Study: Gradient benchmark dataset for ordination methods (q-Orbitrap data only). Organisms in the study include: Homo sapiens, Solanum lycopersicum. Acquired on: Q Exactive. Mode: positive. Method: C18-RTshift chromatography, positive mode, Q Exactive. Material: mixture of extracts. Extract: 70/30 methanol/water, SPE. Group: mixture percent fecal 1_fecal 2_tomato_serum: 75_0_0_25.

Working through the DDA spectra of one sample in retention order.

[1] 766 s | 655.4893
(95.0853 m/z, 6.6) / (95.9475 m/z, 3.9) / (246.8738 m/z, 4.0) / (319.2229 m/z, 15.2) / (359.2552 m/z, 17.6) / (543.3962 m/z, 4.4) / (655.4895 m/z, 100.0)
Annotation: No annotation.

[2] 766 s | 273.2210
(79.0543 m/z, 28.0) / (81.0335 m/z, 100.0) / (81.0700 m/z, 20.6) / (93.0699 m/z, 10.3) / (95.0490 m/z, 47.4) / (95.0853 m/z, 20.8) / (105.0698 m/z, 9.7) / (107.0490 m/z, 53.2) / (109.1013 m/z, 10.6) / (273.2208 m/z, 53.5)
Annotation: The ion is C19H29O+. (p = 1.00)

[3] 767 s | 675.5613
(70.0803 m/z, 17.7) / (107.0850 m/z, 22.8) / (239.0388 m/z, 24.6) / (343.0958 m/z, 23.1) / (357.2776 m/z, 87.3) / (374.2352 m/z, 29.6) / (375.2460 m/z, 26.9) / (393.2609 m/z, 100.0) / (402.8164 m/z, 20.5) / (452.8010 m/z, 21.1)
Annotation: Not annotated.

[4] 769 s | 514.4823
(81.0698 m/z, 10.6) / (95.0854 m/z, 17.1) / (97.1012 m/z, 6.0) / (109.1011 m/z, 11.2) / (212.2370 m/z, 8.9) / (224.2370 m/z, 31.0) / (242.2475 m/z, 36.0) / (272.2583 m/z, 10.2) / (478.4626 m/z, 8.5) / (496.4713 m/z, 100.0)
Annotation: C31H64NO4+; most likely C31H63NO4 as [M+H]+. No structure assigned. (p = 0.99)

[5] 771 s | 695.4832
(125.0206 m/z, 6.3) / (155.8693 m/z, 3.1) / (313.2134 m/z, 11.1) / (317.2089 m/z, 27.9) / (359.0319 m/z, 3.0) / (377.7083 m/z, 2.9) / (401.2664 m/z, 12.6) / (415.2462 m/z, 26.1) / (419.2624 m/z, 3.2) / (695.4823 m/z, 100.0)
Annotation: Unassigned.

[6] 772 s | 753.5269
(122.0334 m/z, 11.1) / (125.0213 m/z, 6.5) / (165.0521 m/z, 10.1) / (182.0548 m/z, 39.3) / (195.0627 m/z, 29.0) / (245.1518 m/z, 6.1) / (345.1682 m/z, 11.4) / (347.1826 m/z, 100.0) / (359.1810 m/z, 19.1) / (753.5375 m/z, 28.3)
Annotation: Not annotated.

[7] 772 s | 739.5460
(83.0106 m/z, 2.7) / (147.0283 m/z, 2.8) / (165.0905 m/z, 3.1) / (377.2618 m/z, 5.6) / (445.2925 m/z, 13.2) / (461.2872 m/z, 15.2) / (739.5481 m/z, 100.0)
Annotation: No annotation.

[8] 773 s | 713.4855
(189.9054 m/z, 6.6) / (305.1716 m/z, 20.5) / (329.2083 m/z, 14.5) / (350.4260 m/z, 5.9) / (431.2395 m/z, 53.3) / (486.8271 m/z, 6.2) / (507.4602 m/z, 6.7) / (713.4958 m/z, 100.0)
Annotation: Unknown.
